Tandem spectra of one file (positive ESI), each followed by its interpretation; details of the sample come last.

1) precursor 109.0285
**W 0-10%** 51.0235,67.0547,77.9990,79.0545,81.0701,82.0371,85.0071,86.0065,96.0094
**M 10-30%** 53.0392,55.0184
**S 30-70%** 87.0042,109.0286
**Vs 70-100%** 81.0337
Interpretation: The ion is C6H5O2+. tR 359 s.
Peak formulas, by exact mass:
- 109.0286: precursor
- 81.0337: C5H5O+ loss of CO
- 55.0184: C3H3O+ loss of C3H2O
- 53.0392: C4H5+ loss of C2O2
Candidates, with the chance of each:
- 1,4-benzoquinone, O=C1C=CC(=O)C=C1 as [M+H]+: 0.27
- 5-Hydroxymethyl-2-furancarboxaldehyde, O=Cc1ccc(CO)o1 as [M+H-H2O]+: 0.10
- 1,2-Benzoquinone, O=C1C=CC=CC1=O as [M+H]+: 0.06
- something else: 0.57

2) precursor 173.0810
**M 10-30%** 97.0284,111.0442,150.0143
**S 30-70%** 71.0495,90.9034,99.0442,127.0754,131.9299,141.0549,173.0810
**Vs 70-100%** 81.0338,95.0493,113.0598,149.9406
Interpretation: The ion is C8H13O4+. tR 364 s.
Peak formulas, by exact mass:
- 173.0810: precursor
- 141.0549: C7H9O3+ loss of CH4O
- 127.0754: C7H11O2+ loss of CH2O2
- 113.0598: C6H9O2+ loss of C2H4O2
- 111.0442: C6H7O2+ loss of C2H6O2
- 99.0442: C5H7O2+ loss of C3H6O2
- 97.0284: C5H5O2+ loss of C3H8O2
- 95.0493: C6H7O+ loss of C2H6O3
- 81.0338: C5H5O+ loss of C3H8O3
- 71.0495: C4H7O+

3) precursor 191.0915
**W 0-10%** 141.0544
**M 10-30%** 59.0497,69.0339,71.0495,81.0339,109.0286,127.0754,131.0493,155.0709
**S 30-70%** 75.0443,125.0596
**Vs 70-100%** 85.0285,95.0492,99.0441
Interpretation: The ion is C8H15O5+. tR 369 s.
Peak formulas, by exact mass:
- 155.0709: C8H11O3+ loss of 2 H2O
- 141.0544: C7H9O3+ loss of CH6O2
- 127.0754: C7H11O2+ loss of CH2O2 + H2O
- 125.0596: C7H9O2+ loss of CH6O3
- 109.0286: C6H5O2+ loss of C2H10O3
- 99.0441: C5H7O2+ loss of C3H8O3
- 95.0492: C6H7O+ loss of C2H8O4
- 85.0285: C4H5O2+
- 81.0339: C5H5O+
- 75.0443: C3H7O2+
- 71.0495: C4H7O+
- 69.0339: C4H5O+
- 59.0497: C3H7O+
Candidates, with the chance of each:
- 2,3-dimethoxy-6,8-dioxabicyclo[3.2.1]octan-4-ol, COC1C2COC(O2)C(O)C1OC as [M+H]+: 0.10
- COCC1OC(O)C(OC)C(O)C1O as [M+H-H2O]+: 0.09
- something else: 0.81

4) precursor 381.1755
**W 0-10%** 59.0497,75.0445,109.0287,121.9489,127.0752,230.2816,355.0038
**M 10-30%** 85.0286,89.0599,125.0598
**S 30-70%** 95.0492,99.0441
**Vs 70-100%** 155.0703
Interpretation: Ion C16H29O10+, likely [M+H]+ of C16H28O10; structure open. tR 375 s.
Peak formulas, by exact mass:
- 155.0703: C8H11O3+
- 127.0752: C7H11O2+
- 125.0598: C7H9O2+
- 109.0287: C6H5O2+
- 99.0441: C5H7O2+
- 95.0492: C6H7O+
- 89.0599: C4H9O2+
- 85.0286: C4H5O2+
- 75.0445: C3H7O2+
- 59.0497: C3H7O+

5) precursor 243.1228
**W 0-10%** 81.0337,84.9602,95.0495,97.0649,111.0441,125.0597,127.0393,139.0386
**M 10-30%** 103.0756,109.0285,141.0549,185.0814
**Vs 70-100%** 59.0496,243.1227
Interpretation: The ion is C12H19O5+. tR 377 s.
Peak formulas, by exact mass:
- 243.1227: precursor
- 185.0814: C9H13O4+ loss of C3H6O
- 141.0549: C7H9O3+
- 127.0393: C6H7O3+
- 125.0597: C7H9O2+
- 109.0285: C6H5O2+
- 103.0756: C5H11O2+
- 81.0337: C5H5O+
- 59.0496: C3H7O+

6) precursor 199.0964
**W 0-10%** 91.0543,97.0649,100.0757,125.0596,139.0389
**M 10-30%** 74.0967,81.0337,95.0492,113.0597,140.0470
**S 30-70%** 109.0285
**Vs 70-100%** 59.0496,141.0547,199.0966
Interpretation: The ion is C10H15O4+. tR 382 s.
Peak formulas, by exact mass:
- 199.0966: precursor
- 141.0547: C7H9O3+ loss of C3H6O
- 140.0470: C7H8O3+•
- 139.0389: C7H7O3+ loss of C3H8O
- 125.0596: C7H9O2+ loss of C3H6O2
- 113.0597: C6H9O2+ loss of C4H6O2
- 109.0285: C6H5O2+ loss of C4H10O2
- 97.0649: C6H9O+
- 95.0492: C6H7O+
- 91.0543: C7H7+
- 81.0337: C5H5O+
- 59.0496: C3H7O+

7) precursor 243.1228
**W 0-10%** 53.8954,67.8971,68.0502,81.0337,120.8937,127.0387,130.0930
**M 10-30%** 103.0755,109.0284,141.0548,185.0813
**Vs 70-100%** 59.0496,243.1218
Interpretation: The ion is C12H19O5+. tR 407 s.
Peak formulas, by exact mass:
- 243.1218: precursor
- 185.0813: C9H13O4+ loss of C3H6O
- 141.0548: C7H9O3+
- 127.0387: C6H7O3+
- 109.0284: C6H5O2+
- 103.0755: C5H11O2+
- 81.0337: C5H5O+
- 59.0496: C3H7O+

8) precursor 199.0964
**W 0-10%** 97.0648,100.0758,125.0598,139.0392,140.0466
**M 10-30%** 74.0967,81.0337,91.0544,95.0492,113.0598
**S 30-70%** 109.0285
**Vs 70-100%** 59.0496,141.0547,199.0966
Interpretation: The ion is C10H15O4+. tR 412 s.
Peak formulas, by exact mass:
- 199.0966: precursor
- 141.0547: C7H9O3+ loss of C3H6O
- 140.0466: C7H8O3+•
- 139.0392: C7H7O3+ loss of C3H8O
- 125.0598: C7H9O2+ loss of C3H6O2
- 113.0598: C6H9O2+ loss of C4H6O2
- 109.0285: C6H5O2+ loss of C4H10O2
- 97.0648: C6H9O+
- 95.0492: C6H7O+
- 91.0544: C7H7+
- 81.0337: C5H5O+
- 59.0496: C3H7O+

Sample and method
Species: Homo sapiens
Acquired on: Q Exactive
Preparation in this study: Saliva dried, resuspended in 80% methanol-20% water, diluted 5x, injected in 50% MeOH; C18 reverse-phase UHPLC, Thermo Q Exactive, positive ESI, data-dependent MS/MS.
Material: saliva
Extract: 80% methanol
Time: 16:00 h
Study: SEED - Saliva Dataset
Repository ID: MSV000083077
